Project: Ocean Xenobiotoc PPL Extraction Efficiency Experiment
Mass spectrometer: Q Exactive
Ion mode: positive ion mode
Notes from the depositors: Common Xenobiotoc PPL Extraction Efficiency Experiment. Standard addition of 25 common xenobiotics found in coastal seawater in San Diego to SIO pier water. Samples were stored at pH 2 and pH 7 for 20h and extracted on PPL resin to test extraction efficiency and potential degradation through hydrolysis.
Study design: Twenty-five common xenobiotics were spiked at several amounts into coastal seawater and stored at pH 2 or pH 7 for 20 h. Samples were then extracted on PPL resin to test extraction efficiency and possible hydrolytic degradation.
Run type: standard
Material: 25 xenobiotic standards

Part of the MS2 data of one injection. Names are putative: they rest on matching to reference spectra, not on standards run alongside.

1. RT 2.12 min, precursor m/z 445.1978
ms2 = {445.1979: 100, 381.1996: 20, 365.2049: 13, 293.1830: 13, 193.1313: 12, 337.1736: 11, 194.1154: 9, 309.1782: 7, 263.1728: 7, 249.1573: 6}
Ion C18H34N2NaO7S+, likely [M+Na]+ of C18H34N2O7S; structure open. Likely class: Carboxylic acids and derivatives.
Structure candidates for C18H34N2O7S [M+Na]+, most likely first: Lincomycin sulfoxide, CCCC1CC(C(=O)NC(C(C)O)C2OC([S+](C)[O-])C(O)C(O)C2O)N(C)C1 (0.49) | not listed (0.51)
Peak assignments: 193.1313: C9H18N2NaO+ | 194.1154: C9H17NNaO2+ | 249.1573: C12H22N2NaO2+ | 263.1728: C13H24N2NaO2+ | 309.1782: C14H26N2NaO4+ | 337.1736: C15H26N2NaO5+ | 365.2049: C17H30N2NaO5+ loss of CH4O2S | 381.1996: C17H30N2NaO6+ loss of CH4OS | 445.1979: C18H34N2NaO7S+ precursor

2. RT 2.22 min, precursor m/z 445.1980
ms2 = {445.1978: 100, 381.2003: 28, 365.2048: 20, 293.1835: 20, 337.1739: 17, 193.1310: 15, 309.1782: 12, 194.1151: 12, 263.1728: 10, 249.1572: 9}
Ion C18H34N2NaO7S+, likely [M+Na]+ of C18H34N2O7S; structure open. Likely class: Carboxylic acids and derivatives.
Structure candidates for C18H34N2O7S [M+Na]+, most likely first: Lincomycin sulfoxide, CCCC1CC(C(=O)NC(C(C)O)C2OC([S+](C)[O-])C(O)C(O)C2O)N(C)C1 (0.49) | not listed (0.51)
Peak assignments: 193.1310: C9H18N2NaO+ | 194.1151: C9H17NNaO2+ | 249.1572: C12H22N2NaO2+ | 263.1728: C13H24N2NaO2+ | 293.1835: C14H26N2NaO3+ | 309.1782: C14H26N2NaO4+ | 337.1739: C15H26N2NaO5+ | 365.2048: C17H30N2NaO5+ loss of CH4O2S | 381.2003: C17H30N2NaO6+ loss of CH4OS | 445.1978: C18H34N2NaO7S+ precursor

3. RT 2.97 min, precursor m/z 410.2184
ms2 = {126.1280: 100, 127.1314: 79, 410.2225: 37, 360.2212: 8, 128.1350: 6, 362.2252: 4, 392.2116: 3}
Unknown.

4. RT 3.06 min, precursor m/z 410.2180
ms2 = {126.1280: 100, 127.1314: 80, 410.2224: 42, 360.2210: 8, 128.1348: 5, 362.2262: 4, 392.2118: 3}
No confident match or formula.

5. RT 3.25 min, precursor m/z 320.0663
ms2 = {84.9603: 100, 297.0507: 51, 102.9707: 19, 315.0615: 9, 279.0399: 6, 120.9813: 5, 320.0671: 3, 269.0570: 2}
Not annotated.

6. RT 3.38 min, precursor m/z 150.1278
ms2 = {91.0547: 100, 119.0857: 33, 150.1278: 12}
Ion formula C10H16N+; adduct and structure open. Likely class: Benzene and substituted derivatives.
Peak assignments: 91.0547: C7H7+ loss of C3H9N | 119.0857: C9H11+ loss of CH5N | 150.1278: C10H16N+ precursor

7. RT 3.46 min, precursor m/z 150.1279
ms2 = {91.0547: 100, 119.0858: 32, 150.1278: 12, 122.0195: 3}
Ion formula C10H16N+; adduct and structure open. Likely class: Benzene and substituted derivatives.
Peak assignments: 91.0547: C7H7+ loss of C3H9N | 119.0858: C9H11+ loss of CH5N | 150.1278: C10H16N+ precursor

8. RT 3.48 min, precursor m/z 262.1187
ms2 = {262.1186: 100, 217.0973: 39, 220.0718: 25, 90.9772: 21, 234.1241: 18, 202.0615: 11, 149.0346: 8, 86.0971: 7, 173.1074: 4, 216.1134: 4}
Neutral formula C13H15N3O3 ([M+H]+); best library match Imazapyr, SMILES CC(C)C1(C)N=C(c2ncccc2C(=O)O)NC1=O.
Peak assignments: 86.0971: C5H12N+ | 149.0346: C7H5N2O2+ | 173.1074: C11H13N2+ loss of C2H3NO3 | 202.0615: C10H8N3O2+ loss of C3H8O | 216.1134: C12H14N3O+ loss of CH2O2 | 217.0973: C12H13N2O2+ loss of CH3NO | 220.0718: C10H10N3O3+ loss of C3H6 | 234.1241: C12H16N3O2+ loss of CO | 262.1186: C13H16N3O3+ precursor

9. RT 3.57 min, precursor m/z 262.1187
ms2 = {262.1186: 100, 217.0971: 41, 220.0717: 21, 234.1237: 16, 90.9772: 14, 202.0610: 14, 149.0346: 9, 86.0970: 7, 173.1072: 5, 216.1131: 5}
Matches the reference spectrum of Imazapyr. Formula C13H15N3O3, ion [M+H]+, structure CC(C)C1(C)N=C(c2ncccc2C(=O)O)NC1=O.
Peak assignments: 86.0970: C5H12N+ | 149.0346: C7H5N2O2+ | 173.1072: C11H13N2+ loss of C2H3NO3 | 202.0610: C10H8N3O2+ loss of C3H8O | 216.1131: C12H14N3O+ loss of CH2O2 | 217.0971: C12H13N2O2+ loss of CH3NO | 220.0717: C10H10N3O3+ loss of C3H6 | 234.1237: C12H16N3O2+ loss of CO | 262.1186: C13H16N3O3+ precursor

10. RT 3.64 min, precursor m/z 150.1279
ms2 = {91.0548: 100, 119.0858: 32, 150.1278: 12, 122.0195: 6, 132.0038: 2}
Ion formula C10H16N+; adduct and structure open. Likely class: Benzene and substituted derivatives.
Peak assignments: 91.0548: C7H7+ loss of C3H9N | 119.0858: C9H11+ loss of CH5N | 150.1278: C10H16N+ precursor

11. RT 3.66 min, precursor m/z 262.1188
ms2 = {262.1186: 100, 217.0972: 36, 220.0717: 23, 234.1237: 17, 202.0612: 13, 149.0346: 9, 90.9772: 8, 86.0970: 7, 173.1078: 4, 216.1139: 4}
C13H15N3O3, seen as [M+H]+. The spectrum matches Imazapyr, C1(=O)NC(c2ncccc2C(=O)O)=NC1(C)C(C)C (MSI level 2).
Peak assignments: 86.0970: C5H12N+ | 149.0346: C7H5N2O2+ | 173.1078: C11H13N2+ loss of C2H3NO3 | 202.0612: C10H8N3O2+ loss of C3H8O | 216.1139: C12H14N3O+ loss of CH2O2 | 217.0972: C12H13N2O2+ loss of CH3NO | 220.0717: C10H10N3O3+ loss of C3H6 | 234.1237: C12H16N3O2+ loss of CO | 262.1186: C13H16N3O3+ precursor

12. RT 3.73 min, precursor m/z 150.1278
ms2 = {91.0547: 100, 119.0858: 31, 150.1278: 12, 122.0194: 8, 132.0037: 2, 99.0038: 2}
Ion formula C10H16N+; adduct and structure open.
Peak assignments: 91.0547: C7H7+ loss of C3H9N | 119.0858: C9H11+ loss of CH5N | 150.1278: C10H16N+ precursor

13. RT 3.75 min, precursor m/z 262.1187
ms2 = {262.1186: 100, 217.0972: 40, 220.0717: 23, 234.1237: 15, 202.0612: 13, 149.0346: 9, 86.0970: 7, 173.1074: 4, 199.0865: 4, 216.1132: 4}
Level 2: Imazapyr | C13H15N3O3 | [M+H]+ | CC(C)C1(C)N=C(c2ncccc2C(=O)O)NC1=O Isomers are not excluded.
Peak assignments: 86.0970: C5H12N+ | 149.0346: C7H5N2O2+ | 173.1074: C11H13N2+ loss of C2H3NO3 | 199.0865: C12H11N2O+ loss of CH5NO2 | 202.0612: C10H8N3O2+ loss of C3H8O | 216.1132: C12H14N3O+ loss of CH2O2 | 217.0972: C12H13N2O2+ loss of CH3NO | 220.0717: C10H10N3O3+ loss of C3H6 | 234.1237: C12H16N3O2+ loss of CO | 262.1186: C13H16N3O3+ precursor

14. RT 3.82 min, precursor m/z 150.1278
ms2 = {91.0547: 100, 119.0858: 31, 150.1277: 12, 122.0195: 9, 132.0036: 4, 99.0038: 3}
Ion formula C10H16N+; adduct and structure open.
Peak assignments: 91.0547: C7H7+ loss of C3H9N | 119.0858: C9H11+ loss of CH5N | 150.1277: C10H16N+ precursor

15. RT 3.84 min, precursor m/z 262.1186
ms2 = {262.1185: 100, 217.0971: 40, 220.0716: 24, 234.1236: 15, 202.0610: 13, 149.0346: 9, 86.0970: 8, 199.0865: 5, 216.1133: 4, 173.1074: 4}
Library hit: Imazapyr; C13H15N3O3; [M+H]+; CC(C)C1(C)N=C(c2ncccc2C(=O)O)NC1=O. Regioisomers cannot be ruled out by MS2.
Peak assignments: 86.0970: C5H12N+ | 149.0346: C7H5N2O2+ | 173.1074: C11H13N2+ loss of C2H3NO3 | 199.0865: C12H11N2O+ loss of CH5NO2 | 202.0610: C10H8N3O2+ loss of C3H8O | 216.1133: C12H14N3O+ loss of CH2O2 | 217.0971: C12H13N2O2+ loss of CH3NO | 220.0716: C10H10N3O3+ loss of C3H6 | 234.1236: C12H16N3O2+ loss of CO | 262.1185: C13H16N3O3+ precursor

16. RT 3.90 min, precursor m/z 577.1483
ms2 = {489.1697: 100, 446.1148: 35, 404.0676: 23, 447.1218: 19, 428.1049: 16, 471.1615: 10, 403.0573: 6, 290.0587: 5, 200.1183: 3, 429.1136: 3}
No confident match or formula.

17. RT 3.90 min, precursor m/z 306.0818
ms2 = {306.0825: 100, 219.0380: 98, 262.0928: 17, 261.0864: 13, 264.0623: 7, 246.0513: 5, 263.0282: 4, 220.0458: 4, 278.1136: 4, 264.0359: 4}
No annotation.

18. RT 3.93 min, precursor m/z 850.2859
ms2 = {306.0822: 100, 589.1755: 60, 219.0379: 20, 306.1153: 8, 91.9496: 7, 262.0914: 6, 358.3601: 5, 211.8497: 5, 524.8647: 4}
Unknown.

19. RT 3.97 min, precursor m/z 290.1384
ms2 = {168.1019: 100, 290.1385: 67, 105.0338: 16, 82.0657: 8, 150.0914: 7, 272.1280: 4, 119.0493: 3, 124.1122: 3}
Putatively Benzoylecgonine (C16H19NO4, [M+H]+): CN1C2CCC1C(C(=O)O)C(OC(=O)c1ccccc1)C2 Isomers are not excluded.
Peak assignments: 82.0657: C5H8N+ | 105.0338: C7H5O+ benzoyl | 119.0493: C8H7O+ | 124.1122: C8H14N+ | 150.0914: C9H12NO+ | 168.1019: C9H14NO2+ from *C1CC2CCC(C1C(=O)O)N2C | 272.1280: C16H18NO3+ loss of H2O | 290.1385: C16H20NO4+ precursor

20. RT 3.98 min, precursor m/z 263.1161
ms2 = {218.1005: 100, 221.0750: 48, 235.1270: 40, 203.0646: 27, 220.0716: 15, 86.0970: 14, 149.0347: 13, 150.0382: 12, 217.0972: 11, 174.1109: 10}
Unknown.

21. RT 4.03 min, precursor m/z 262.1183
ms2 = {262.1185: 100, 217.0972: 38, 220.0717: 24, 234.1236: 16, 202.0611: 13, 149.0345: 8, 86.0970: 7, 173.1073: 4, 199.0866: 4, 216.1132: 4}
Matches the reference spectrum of Imazapyr. Formula C13H15N3O3, ion [M+H]+, structure CC(C)C1(C)N=C(c2ncccc2C(=O)O)NC1=O.
Peak assignments: 86.0970: C5H12N+ | 149.0345: C7H5N2O2+ | 173.1073: C11H13N2+ loss of C2H3NO3 | 199.0866: C12H11N2O+ loss of CH5NO2 | 202.0611: C10H8N3O2+ loss of C3H8O | 216.1132: C12H14N3O+ loss of CH2O2 | 217.0972: C12H13N2O2+ loss of CH3NO | 220.0717: C10H10N3O3+ loss of C3H6 | 234.1236: C12H16N3O2+ loss of CO | 262.1185: C13H16N3O3+ precursor

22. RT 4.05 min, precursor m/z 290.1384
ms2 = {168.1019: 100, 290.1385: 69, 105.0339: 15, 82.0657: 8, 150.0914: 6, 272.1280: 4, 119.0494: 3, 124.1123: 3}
Neutral formula C16H19NO4 ([M+H]+); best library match Benzoylecgonine, SMILES CN1C2CCC1C(C(=O)O)C(OC(=O)c1ccccc1)C2. A positional isomer or stereoisomer could give the same spectrum.
Peak assignments: 82.0657: C5H8N+ | 105.0339: C7H5O+ benzoyl | 119.0494: C8H7O+ | 124.1123: C8H14N+ | 150.0914: C9H12NO+ | 168.1019: C9H14NO2+ from *C1CC2CCC(C1C(=O)O)N2C | 272.1280: C16H18NO3+ loss of H2O | 290.1385: C16H20NO4+ precursor

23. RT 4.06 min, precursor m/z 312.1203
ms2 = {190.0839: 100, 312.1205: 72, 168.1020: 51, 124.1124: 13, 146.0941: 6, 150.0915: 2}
Benzoylecgonine, CN1C2CCC1C(C(=O)O)C(OC(=O)c1ccccc1)C2; C16H19NO4, [M+Na]+. No standard was run. Likely class: Benzene and substituted derivatives.
Structure candidates for C16H19NO4 [M+Na]+, most likely first: Benzoylecgonine, CN1C2CCC1C(C(=O)O)C(OC(=O)c1ccccc1)C2 (0.93) | not listed (0.07)
Peak assignments: 124.1124: C8H14N+ | 146.0941: C8H13NNa+ | 168.1020: C9H14NO2+ from *C1CC2CCC(C1C(=O)O)N2C | 190.0839: C9H13NNaO2+ | 312.1205: C16H19NNaO4+ precursor

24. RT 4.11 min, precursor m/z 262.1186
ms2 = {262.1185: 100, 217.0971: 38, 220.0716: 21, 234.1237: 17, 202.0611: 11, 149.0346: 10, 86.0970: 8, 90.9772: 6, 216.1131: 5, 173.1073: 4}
C13H15N3O3, seen as [M+H]+. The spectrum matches Imazapyr, CC(C)C1(C)N=C(c2ncccc2C(=O)O)NC1=O (MSI level 2).
Peak assignments: 86.0970: C5H12N+ | 149.0346: C7H5N2O2+ | 173.1073: C11H13N2+ loss of C2H3NO3 | 202.0611: C10H8N3O2+ loss of C3H8O | 216.1131: C12H14N3O+ loss of CH2O2 | 217.0971: C12H13N2O2+ loss of CH3NO | 220.0716: C10H10N3O3+ loss of C3H6 | 234.1237: C12H16N3O2+ loss of CO | 262.1185: C13H16N3O3+ precursor

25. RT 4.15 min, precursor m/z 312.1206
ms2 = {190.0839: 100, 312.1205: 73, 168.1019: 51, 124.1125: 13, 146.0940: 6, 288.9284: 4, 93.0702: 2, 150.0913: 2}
Benzoylecgonine, CN1C2CCC1C(C(=O)O)C(OC(=O)c1ccccc1)C2; C16H19NO4, [M+Na]+. No standard was run. Likely class: Benzene and substituted derivatives.
Structure candidates for C16H19NO4 [M+Na]+, most likely first: Benzoylecgonine, CN1C2CCC1C(C(=O)O)C(OC(=O)c1ccccc1)C2 (0.93) | not listed (0.07)
Peak assignments: 124.1125: C8H14N+ | 146.0940: C8H13NNa+ | 168.1019: C9H14NO2+ from *C1CC2CCC(C1C(=O)O)N2C | 190.0839: C9H13NNaO2+ | 312.1205: C16H19NNaO4+ precursor

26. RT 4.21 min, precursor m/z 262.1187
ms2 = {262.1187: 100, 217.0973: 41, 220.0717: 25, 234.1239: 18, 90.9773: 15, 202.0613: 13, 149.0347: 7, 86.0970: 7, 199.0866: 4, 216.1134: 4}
C13H15N3O3, seen as [M+H]+. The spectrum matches Imazapyr, CC(C)C1(C)N=C(c2ncccc2C(=O)O)NC1=O (MSI level 2). Regioisomers cannot be ruled out by MS2.
Peak assignments: 86.0970: C5H12N+ | 149.0347: C7H5N2O2+ | 199.0866: C12H11N2O+ loss of CH5NO2 | 202.0613: C10H8N3O2+ loss of C3H8O | 216.1134: C12H14N3O+ loss of CH2O2 | 217.0973: C12H13N2O2+ loss of CH3NO | 220.0717: C10H10N3O3+ loss of C3H6 | 234.1239: C12H16N3O2+ loss of CO | 262.1187: C13H16N3O3+ precursor

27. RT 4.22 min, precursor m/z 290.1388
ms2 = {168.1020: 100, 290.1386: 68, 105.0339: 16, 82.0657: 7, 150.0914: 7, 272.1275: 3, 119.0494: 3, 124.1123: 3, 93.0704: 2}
Neutral formula C16H19NO4 ([M+H]+); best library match Benzoylecgonine, SMILES CN1C2CCC1C(C(=O)O)C(OC(=O)c1ccccc1)C2.
Peak assignments: 82.0657: C5H8N+ | 93.0704: C7H9+ | 105.0339: C7H5O+ benzoyl | 119.0494: C8H7O+ | 124.1123: C8H14N+ | 150.0914: C9H12NO+ | 168.1020: C9H14NO2+ from *C1CC2CCC(C1C(=O)O)N2C | 290.1386: C16H20NO4+ precursor

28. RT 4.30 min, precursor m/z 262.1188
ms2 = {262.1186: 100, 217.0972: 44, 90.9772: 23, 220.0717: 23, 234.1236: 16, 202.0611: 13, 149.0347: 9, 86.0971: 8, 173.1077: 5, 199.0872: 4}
C13H15N3O3, seen as [M+H]+. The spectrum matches Imazapyr, CC(C)C1(C)N=C(c2ncccc2C(=O)O)NC1=O (MSI level 2).
Peak assignments: 86.0971: C5H12N+ | 149.0347: C7H5N2O2+ | 173.1077: C11H13N2+ loss of C2H3NO3 | 199.0872: C12H11N2O+ loss of CH5NO2 | 202.0611: C10H8N3O2+ loss of C3H8O | 217.0972: C12H13N2O2+ loss of CH3NO | 220.0717: C10H10N3O3+ loss of C3H6 | 234.1236: C12H16N3O2+ loss of CO | 262.1186: C13H16N3O3+ precursor

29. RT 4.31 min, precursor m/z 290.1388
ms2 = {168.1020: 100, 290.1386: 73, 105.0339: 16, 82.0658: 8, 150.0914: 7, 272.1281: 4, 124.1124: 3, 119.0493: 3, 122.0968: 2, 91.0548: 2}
[M+H]+, C16H19NO4, CN1C2CCC1C(C(=O)O)C(OC(=O)c1ccccc1)C2, Benzoylecgonine [level 2].
Peak assignments: 82.0658: C5H8N+ | 91.0548: C7H7+ | 105.0339: C7H5O+ benzoyl | 119.0493: C8H7O+ | 122.0968: C8H12N+ | 124.1124: C8H14N+ | 150.0914: C9H12NO+ | 168.1020: C9H14NO2+ from *C1CC2CCC(C1C(=O)O)N2C | 272.1281: C16H18NO3+ loss of H2O | 290.1386: C16H20NO4+ precursor

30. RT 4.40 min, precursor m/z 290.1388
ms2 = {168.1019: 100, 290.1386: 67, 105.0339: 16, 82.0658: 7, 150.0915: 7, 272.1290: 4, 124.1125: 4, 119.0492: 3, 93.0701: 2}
[M+H]+ of Benzoylecgonine (C16H19NO4); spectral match. CN1C2CCC1C(C(=O)O)C(OC(=O)c1ccccc1)C2. Belongs to Benzenoids > Benzene and substituted derivatives.
Peak assignments: 82.0658: C5H8N+ | 93.0701: C7H9+ | 105.0339: C7H5O+ benzoyl | 119.0492: C8H7O+ | 124.1125: C8H14N+ | 150.0915: C9H12NO+ | 168.1019: C9H14NO2+ from *C1CC2CCC(C1C(=O)O)N2C | 272.1290: C16H18NO3+ loss of H2O | 290.1386: C16H20NO4+ precursor

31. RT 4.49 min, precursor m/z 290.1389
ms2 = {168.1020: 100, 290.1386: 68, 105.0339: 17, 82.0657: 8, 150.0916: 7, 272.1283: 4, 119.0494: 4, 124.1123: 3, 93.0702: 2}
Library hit: Benzoylecgonine; C16H19NO4; [M+H]+; CN1C2CCC1C(C(=O)O)C(OC(=O)c1ccccc1)C2. A positional isomer or stereoisomer could give the same spectrum.
Peak assignments: 82.0657: C5H8N+ | 93.0702: C7H9+ | 105.0339: C7H5O+ benzoyl | 119.0494: C8H7O+ | 124.1123: C8H14N+ | 150.0916: C9H12NO+ | 168.1020: C9H14NO2+ from *C1CC2CCC(C1C(=O)O)N2C | 272.1283: C16H18NO3+ loss of H2O | 290.1386: C16H20NO4+ precursor

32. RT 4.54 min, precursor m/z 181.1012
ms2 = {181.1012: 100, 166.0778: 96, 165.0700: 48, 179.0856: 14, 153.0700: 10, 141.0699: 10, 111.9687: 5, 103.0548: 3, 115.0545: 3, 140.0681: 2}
Ion formula C14H13+; adduct and structure open.
Peak assignments: 141.0699: C11H9+ loss of C3H4 | 153.0700: C12H9+ loss of C2H4 | 165.0700: C13H9+ loss of CH4 | 166.0778: C13H10+• | 181.1012: C14H13+ precursor

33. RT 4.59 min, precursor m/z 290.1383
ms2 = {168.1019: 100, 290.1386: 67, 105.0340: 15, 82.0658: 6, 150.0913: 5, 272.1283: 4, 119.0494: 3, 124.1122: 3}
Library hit: Benzoylecgonine; C16H19NO4; [M+H]+; CN1C2CCC1C(C(=O)O)C(OC(=O)c1ccccc1)C2.
Peak assignments: 82.0658: C5H8N+ | 105.0340: C7H5O+ benzoyl | 119.0494: C8H7O+ | 124.1122: C8H14N+ | 150.0913: C9H12NO+ | 168.1019: C9H14NO2+ from *C1CC2CCC(C1C(=O)O)N2C | 272.1283: C16H18NO3+ loss of H2O | 290.1386: C16H20NO4+ precursor

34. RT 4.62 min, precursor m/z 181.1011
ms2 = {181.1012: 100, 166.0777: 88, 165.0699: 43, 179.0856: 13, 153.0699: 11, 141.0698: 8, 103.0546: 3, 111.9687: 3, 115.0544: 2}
Ion formula C14H13+; adduct and structure open.
Peak assignments: 141.0698: C11H9+ loss of C3H4 | 153.0699: C12H9+ loss of C2H4 | 165.0699: C13H9+ loss of CH4 | 166.0777: C13H10+• | 181.1012: C14H13+ precursor

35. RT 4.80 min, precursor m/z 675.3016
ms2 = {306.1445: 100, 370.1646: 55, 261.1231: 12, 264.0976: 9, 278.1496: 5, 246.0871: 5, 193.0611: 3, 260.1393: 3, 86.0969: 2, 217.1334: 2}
No confident match or formula.

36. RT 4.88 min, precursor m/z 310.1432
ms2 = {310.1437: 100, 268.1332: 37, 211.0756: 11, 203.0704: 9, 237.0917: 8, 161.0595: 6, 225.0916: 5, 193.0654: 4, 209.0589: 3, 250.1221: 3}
Ion formula C19H20NO3+; adduct and structure open. Likely class: Morphinans.
Structure candidates for C19H21NO4 [M+H-H2O]+, most likely first: 3-Monoacetylmorphine, CC(=O)Oc1ccc2c3c1OC1C(O)C=CC4C(C2)N(C)CCC341 (0.44) | not listed (0.56)
Peak assignments: 161.0595: C10H9O2+ | 193.0654: C14H9O+ | 203.0704: C12H11O3+ | 211.0756: C14H11O2+ loss of C5H9NO | 225.0916: C15H13O2+ loss of C4H7NO | 237.0917: C16H13O2+ loss of C3H7NO | 268.1332: C17H18NO2+ loss of C2H2O | 310.1437: C19H20NO3+ precursor

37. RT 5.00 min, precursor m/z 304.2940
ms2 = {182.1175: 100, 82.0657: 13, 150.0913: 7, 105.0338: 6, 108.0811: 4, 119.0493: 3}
No annotation.

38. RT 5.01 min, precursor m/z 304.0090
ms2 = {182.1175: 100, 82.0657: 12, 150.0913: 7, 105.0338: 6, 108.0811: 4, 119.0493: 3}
Not annotated.
